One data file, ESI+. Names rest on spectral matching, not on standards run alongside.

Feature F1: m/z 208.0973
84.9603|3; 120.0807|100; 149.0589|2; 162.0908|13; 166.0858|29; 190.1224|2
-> N-acetylphenylalanine, C11H13NO3, [M+H]+, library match (level 2). SMILES c1ccccc1CC(NC(C)=O)C(=O)O. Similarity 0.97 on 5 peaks. Retention 43.8 min.
Assigned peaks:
120.0807 = C8H10N+ phenylalanine immonium
149.0589 = C9H9O2+ (piece *C(Cc1ccccc1)C(=O)O)
162.0908 = C10H12NO+
166.0858 = C9H12NO2+

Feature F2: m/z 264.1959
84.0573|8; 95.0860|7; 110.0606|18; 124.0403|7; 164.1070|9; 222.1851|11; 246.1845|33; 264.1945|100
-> Ion C16H26NO2+, likely [M+H]+ of C16H25NO2; structure open. Retention 43.9 min.
Assigned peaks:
95.0860 = C7H11+
110.0606 = C6H8NO+
164.1070 = C10H14NO+
222.1851 = C14H24NO+
246.1845 = C16H24NO+
264.1945 = C16H26NO2+ (precursor)
Candidates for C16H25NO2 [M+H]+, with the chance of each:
Fawcettimine, CC1CC2CC(=O)C3CCCN4CCCC23C4(O)C1 (0.20)
Lycodoline, CC1CC2CC(=O)C3CCCN4CCCC2(O)C34C1 (0.17)
6alpha-Hydroxylycopodine, CC1CC2C(O)C(=O)C3CCCN4CCCC2C34C1 (0.08)
other (0.55)

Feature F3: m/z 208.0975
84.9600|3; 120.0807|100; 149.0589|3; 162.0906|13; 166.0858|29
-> Putatively N-acetylphenylalanine (C11H13NO3, [M+H]+): CC(=O)NC(Cc1ccccc1)C(=O)O. Class: Carboxylic acids and derivatives. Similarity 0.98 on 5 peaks. Retention 44.0 min.
Assigned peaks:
120.0807 = C8H10N+ phenylalanine immonium
149.0589 = C9H9O2+ (piece *C(Cc1ccccc1)C(=O)O)
162.0906 = C10H12NO+
166.0858 = C9H12NO2+

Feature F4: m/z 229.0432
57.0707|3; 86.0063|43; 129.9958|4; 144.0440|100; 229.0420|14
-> Ion C12H9N2OS+, likely [M+H]+ of C12H8N2OS; structure open. Retention 43.8 min.
Assigned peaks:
86.0063 = C3H4NS+
144.0440 = C9H6NO+
229.0420 = C12H9N2OS+ (precursor)
Candidates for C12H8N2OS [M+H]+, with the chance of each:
Indothiazinone, O=C(c1nccs1)c1c[nH]c2ccccc12 (0.41)
2-(1-benzofuran-3-yl)-1H-pyrimidine-6-thione, S=c1ccnc(-c2coc3ccccc23)[nH]1 (0.13)
other (0.46)

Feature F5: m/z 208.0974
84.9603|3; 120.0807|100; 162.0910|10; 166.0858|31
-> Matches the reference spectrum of N-acetylphenylalanine. Formula C11H13NO3, ion [M+H]+, structure CC(=O)NC(Cc1ccccc1)C(=O)O. (Organic acids and derivatives > Carboxylic acids and derivatives). Retention 44.0 min.
Assigned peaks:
120.0807 = C8H10N+ phenylalanine immonium
162.0910 = C10H12NO+
166.0858 = C9H12NO2+

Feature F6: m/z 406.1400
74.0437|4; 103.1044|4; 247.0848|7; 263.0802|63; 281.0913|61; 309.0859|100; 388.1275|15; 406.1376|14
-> Ion C22H20N3O5+, likely [M+H]+ of C22H19N3O5; structure open. Retention 44.0 min.
Assigned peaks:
247.0848 = C16H11N2O+
263.0802 = C16H11N2O2+
281.0913 = C16H13N2O3+
309.0859 = C17H13N2O4+
388.1275 = C22H18N3O4+
406.1376 = C22H20N3O5+ (precursor)
Candidates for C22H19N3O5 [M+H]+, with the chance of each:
O=C(O)C1CCCN1C(=O)c1cc2c([nH]c3ccccc32)c(-c2ccc(CO)o2)n1 (in silico) (0.21)
other (0.79)

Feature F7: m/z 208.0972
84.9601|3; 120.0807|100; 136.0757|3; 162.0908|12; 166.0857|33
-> Neutral formula C11H13NO3 ([M+H]+); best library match N-acetylphenylalanine, SMILES CC(=O)NC(Cc1ccccc1)C(=O)O. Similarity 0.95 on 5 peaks. Retention 43.7 min.
Assigned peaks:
120.0807 = C8H10N+ phenylalanine immonium
162.0908 = C10H12NO+
166.0857 = C9H12NO2+

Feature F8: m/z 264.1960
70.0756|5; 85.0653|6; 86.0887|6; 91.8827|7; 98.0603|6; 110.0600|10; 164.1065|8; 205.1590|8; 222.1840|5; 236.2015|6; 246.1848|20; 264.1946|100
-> Ion C16H26NO2+, likely [M+H]+ of C16H25NO2; structure open. Retention 43.8 min.
Assigned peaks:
85.0653 = C5H9O+
98.0603 = C5H8NO+
110.0600 = C6H8NO+
164.1065 = C10H14NO+
205.1590 = C14H21O+
222.1840 = C14H24NO+
236.2015 = C15H26NO+
246.1848 = C16H24NO+
264.1946 = C16H26NO2+ (precursor)
Candidates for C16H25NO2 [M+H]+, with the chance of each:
CC(=CC(=O)CC(C)C)CCCC1=CCN(C)C1=O (in silico) (0.14)
3-undec-10-enoyl-3,4-dihydro-1H-pyridin-2-one, C=CCCCCCCCCC(=O)C1CC=CNC1=O (0.04)
other (0.82)

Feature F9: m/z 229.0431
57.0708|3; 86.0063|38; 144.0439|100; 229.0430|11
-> Ion C12H9N2OS+, likely [M+H]+ of C12H8N2OS; structure open. Retention 43.9 min.
Assigned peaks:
86.0063 = C3H4NS+
144.0439 = C9H6NO+
229.0430 = C12H9N2OS+ (precursor)
Candidates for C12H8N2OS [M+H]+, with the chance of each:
Indothiazinone, O=C(c1nccs1)c1c[nH]c2ccccc12 (0.41)
2-(1-benzofuran-3-yl)-1H-pyrimidine-6-thione, S=c1ccnc(-c2coc3ccccc23)[nH]1 (0.13)
other (0.46)

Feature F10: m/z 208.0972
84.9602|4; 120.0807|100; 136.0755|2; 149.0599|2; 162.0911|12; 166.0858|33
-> N-acetylphenylalanine, C11H13NO3, [M+H]+, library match (level 2). SMILES c1ccccc1CC(NC(C)=O)C(=O)O. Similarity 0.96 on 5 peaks. Retention 43.9 min.
Assigned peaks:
120.0807 = C8H10N+ phenylalanine immonium
149.0599 = C9H9O2+ (piece *C(Cc1ccccc1)C(=O)O)
162.0911 = C10H12NO+
166.0858 = C9H12NO2+

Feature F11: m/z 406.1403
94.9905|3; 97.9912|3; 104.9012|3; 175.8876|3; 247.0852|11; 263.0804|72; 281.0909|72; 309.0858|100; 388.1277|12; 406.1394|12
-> Ion C22H20N3O5+, likely [M+H]+ of C22H19N3O5; structure open. Retention 44.0 min.
Assigned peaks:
247.0852 = C16H11N2O+
263.0804 = C16H11N2O2+
281.0909 = C16H13N2O3+
309.0858 = C17H13N2O4+
388.1277 = C22H18N3O4+
406.1394 = C22H20N3O5+ (precursor)
Candidates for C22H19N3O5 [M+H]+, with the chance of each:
O=C(O)C1CCCN1C(=O)c1cc2c([nH]c3ccccc32)c(-c2ccc(CO)o2)n1 (in silico) (0.21)
other (0.79)

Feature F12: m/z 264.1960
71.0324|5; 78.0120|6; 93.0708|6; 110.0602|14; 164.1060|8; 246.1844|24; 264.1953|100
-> Ion C16H26NO2+, likely [M+H]+ of C16H25NO2; structure open. Retention 43.8 min.
Assigned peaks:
110.0602 = C6H8NO+
164.1060 = C10H14NO+
246.1844 = C16H24NO+
264.1953 = C16H26NO2+ (precursor)
Candidates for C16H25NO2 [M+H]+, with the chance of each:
Fawcettimine, CC1CC2CC(=O)C3CCCN4CCCC23C4(O)C1 (0.26)
Lycodoline, CC1CC2CC(=O)C3CCCN4CCCC2(O)C34C1 (0.15)
6alpha-Hydroxylycopodine, CC1CC2C(O)C(=O)C3CCCN4CCCC2C34C1 (0.07)
other (0.52)

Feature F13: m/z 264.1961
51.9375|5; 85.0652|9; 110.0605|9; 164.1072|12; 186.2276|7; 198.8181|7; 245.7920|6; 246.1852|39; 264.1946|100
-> Ion C16H26NO2+, likely [M+H]+ of C16H25NO2; structure open. Retention 44.0 min.
Assigned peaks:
85.0652 = C5H9O+
110.0605 = C6H8NO+
164.1072 = C10H14NO+
246.1852 = C16H24NO+
264.1946 = C16H26NO2+ (precursor)
Candidates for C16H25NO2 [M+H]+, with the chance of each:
Fawcettimine, CC1CC2CC(=O)C3CCCN4CCCC23C4(O)C1 (0.27)
Lycodoline, CC1CC2CC(=O)C3CCCN4CCCC2(O)C34C1 (0.13)
Annofoline, CC1CC23C4CCCN2CCCC3C(CC4O)C1=O (0.05)
other (0.55)

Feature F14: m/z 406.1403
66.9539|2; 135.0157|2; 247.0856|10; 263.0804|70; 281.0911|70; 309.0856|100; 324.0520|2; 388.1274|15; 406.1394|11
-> Ion C22H20N3O5+, likely [M+H]+ of C22H19N3O5; structure open. Retention 44.0 min.
Assigned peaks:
247.0856 = C16H11N2O+
263.0804 = C16H11N2O2+
281.0911 = C16H13N2O3+
309.0856 = C17H13N2O4+
388.1274 = C22H18N3O4+
406.1394 = C22H20N3O5+ (precursor)
Candidates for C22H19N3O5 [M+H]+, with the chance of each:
O=C(O)C1CCCN1C(=O)c1cc2c([nH]c3ccccc32)c(-c2ccc(CO)o2)n1 (in silico) (0.21)
other (0.79)

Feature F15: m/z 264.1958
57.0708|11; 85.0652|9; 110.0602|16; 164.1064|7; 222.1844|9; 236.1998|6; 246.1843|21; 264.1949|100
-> Ion C16H26NO2+, likely [M+H]+ of C16H25NO2; structure open. Retention 43.7 min.
Assigned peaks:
57.0708 = C4H9+
85.0652 = C5H9O+
110.0602 = C6H8NO+
164.1064 = C10H14NO+
222.1844 = C14H24NO+
236.1998 = C15H26NO+
246.1843 = C16H24NO+
264.1949 = C16H26NO2+ (precursor)
Candidates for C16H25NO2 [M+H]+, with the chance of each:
CC(=CC(=O)CC(C)C)CCCC1=CCN(C)C1=O (in silico) (0.14)
3-undec-10-enoyl-3,4-dihydro-1H-pyridin-2-one, C=CCCCCCCCCC(=O)C1CC=CNC1=O (0.04)
other (0.82)

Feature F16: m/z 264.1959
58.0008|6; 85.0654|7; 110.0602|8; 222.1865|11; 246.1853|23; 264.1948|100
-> Ion C16H26NO2+, likely [M+H]+ of C16H25NO2; structure open. Retention 44.0 min.
Assigned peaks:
85.0654 = C5H9O+
110.0602 = C6H8NO+
246.1853 = C16H24NO+
264.1948 = C16H26NO2+ (precursor)
Candidates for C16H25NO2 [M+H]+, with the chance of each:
Fawcettimine, CC1CC2CC(=O)C3CCCN4CCCC23C4(O)C1 (0.37)
Lycodoline, CC1CC2CC(=O)C3CCCN4CCCC2(O)C34C1 (0.12)
6alpha-Hydroxylycopodine, CC1CC2C(O)C(=O)C3CCCN4CCCC2C34C1 (0.07)
other (0.44)

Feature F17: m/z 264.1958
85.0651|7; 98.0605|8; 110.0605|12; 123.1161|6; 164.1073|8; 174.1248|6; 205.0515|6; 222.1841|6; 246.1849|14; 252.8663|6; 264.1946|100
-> The ion is C16H26NO2+. Retention 43.8 min.
Assigned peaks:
85.0651 = C5H9O+
98.0605 = C5H8NO+
110.0605 = C6H8NO+
123.1161 = C9H15+
164.1073 = C10H14NO+
222.1841 = C14H24NO+
246.1849 = C16H24NO+
264.1946 = C16H26NO2+ (precursor)
Candidates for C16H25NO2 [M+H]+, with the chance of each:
CC(=O)C(C)CCC1C2=C(CCNC2=O)CCC1C (0.16)
other (0.84)

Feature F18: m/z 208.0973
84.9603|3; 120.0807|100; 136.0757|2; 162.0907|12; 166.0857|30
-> Putatively N-acetylphenylalanine (C11H13NO3, [M+H]+): CC(=O)NC(Cc1ccccc1)C(=O)O. Retention 43.9 min.
Assigned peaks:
120.0807 = C8H10N+ phenylalanine immonium
162.0907 = C10H12NO+
166.0857 = C9H12NO2+

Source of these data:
Organism or sample type: Streptomyces coelicolor
Mass spectrometer: Diones UltiMate 3000
Preparation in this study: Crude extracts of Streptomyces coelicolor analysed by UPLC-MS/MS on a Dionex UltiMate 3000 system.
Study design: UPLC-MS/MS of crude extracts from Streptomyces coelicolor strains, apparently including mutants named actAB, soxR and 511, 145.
Title: Streptomyces data August 2019
